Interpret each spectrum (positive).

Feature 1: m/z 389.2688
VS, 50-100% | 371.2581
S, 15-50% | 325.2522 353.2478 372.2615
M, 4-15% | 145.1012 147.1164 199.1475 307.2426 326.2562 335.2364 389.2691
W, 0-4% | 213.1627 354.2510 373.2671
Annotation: The ion is C24H37O4+. Class: Steroids and steroid derivatives. (p = 1.00). It comes off at 5.0 min.
Annotated peaks: 389.2691 = precursor; 371.2581 = C24H35O3+; 353.2478 = C24H33O2+; 335.2364 = C24H31O+; 325.2522 = C23H33O+; 307.2426 = C23H31+; 199.1475 = C15H19+; 147.1164 = C11H15+; 145.1012 = C11H13+

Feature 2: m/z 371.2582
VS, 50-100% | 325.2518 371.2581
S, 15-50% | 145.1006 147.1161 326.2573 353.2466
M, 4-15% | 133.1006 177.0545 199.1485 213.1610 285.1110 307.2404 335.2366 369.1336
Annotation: The ion is C24H35O3+. (p = 1.00). It comes off at 5.0 min.
Annotated peaks: 371.2581 = precursor; 353.2466 = C24H33O2+; 335.2366 = C24H31O+; 325.2518 = C23H33O+; 307.2404 = C23H31+; 199.1485 = C15H19+; 177.0545 = C10H9O3+; 147.1161 = C11H15+; 145.1006 = C11H13+; 133.1006 = C10H13+

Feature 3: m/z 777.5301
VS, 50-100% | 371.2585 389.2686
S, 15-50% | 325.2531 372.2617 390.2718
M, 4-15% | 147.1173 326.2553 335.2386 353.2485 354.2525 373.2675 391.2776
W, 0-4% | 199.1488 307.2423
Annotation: The ion is C48H73O8+. (p = 1.00). It comes off at 5.0 min.
Annotated peaks: 389.2686 = C24H37O4+; 371.2585 = C24H35O3+; 353.2485 = C24H33O2+; 325.2531 = C23H33O+; 147.1173 = C11H15+

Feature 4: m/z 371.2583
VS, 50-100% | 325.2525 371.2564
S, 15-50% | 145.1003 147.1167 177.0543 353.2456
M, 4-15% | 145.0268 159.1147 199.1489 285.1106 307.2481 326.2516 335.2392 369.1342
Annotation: The ion is C24H35O3+. (p = 1.00). It comes off at 5.0 min.
Annotated peaks: 371.2564 = precursor; 353.2456 = C24H33O2+; 325.2525 = C23H33O+; 199.1489 = C15H19+; 177.0543 = C10H9O3+; 147.1167 = C11H15+; 145.1003 = C11H13+

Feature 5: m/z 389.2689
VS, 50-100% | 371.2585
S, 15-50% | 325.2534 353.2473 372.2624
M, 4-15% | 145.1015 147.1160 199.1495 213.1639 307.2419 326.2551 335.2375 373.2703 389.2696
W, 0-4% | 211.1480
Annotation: The ion is C24H37O4+. Class: Steroids and steroid derivatives. (p = 1.00). It comes off at 5.0 min.
Annotated peaks: 389.2696 = precursor; 371.2585 = C24H35O3+; 353.2473 = C24H33O2+; 335.2375 = C24H31O+; 325.2534 = C23H33O+; 307.2419 = C23H31+; 213.1639 = C16H21+; 147.1160 = C11H15+; 145.1015 = C11H13+

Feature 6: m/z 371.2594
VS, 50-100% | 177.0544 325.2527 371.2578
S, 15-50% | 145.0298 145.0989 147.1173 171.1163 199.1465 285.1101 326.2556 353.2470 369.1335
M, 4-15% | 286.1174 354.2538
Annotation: The ion is C24H35O3+. Class: Steroids and steroid derivatives. (p = 0.98). It comes off at 5.0 min.
Annotated peaks: 371.2578 = precursor; 354.2538 = C24H34O2+•; 353.2470 = C24H33O2+; 325.2527 = C23H33O+; 177.0544 = C10H9O3+; 171.1163 = C13H15+; 147.1173 = C11H15+

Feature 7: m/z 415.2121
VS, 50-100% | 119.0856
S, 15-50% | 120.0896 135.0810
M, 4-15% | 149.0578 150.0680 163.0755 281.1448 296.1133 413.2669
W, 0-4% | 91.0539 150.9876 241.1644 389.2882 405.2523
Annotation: Likely formula C24H30O6 ([M+H]+, ion C24H31O6+). (p = 0.90). It comes off at 5.1 min.
Possible structures for C24H30O6 [M+H]+ (probability): Eplerenone, COC(=O)C1CC2=CC(=O)CCC2(C)C23OC2CC2(C)C(CCC24CCC(=O)O4)C13 (10%); Austinoneol, C=C1C2(C)CC3=C(C)C4(C=CC(=O)OC4(C)C)CCC3(C)C1(C(=O)OC)C(=O)C2O (9%); none of these (81%)
Annotated peaks: 163.0755 = C10H11O2+; 135.0810 = C9H11O+; 119.0856 = C9H11+

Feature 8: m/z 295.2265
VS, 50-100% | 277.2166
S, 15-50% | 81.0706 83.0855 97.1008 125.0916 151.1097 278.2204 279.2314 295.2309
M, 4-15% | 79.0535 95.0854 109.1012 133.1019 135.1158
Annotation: The ion is C18H31O3+. (p = 1.00). It comes off at 5.1 min.
Annotated peaks: 277.2166 = C18H29O2+; 135.1158 = C10H15+; 133.1019 = C10H13+; 109.1012 = C8H13+; 97.1008 = C7H13+; 95.0854 = C7H11+; 83.0855 = C6H11+; 81.0706 = C6H9+; 79.0535 = C6H7+

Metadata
Organism: Homo sapiens
MS platform: maXis
Material: feces
Project: Danone fermentation study
Keywords: fecal, fermentation, fermented foods
MassIVE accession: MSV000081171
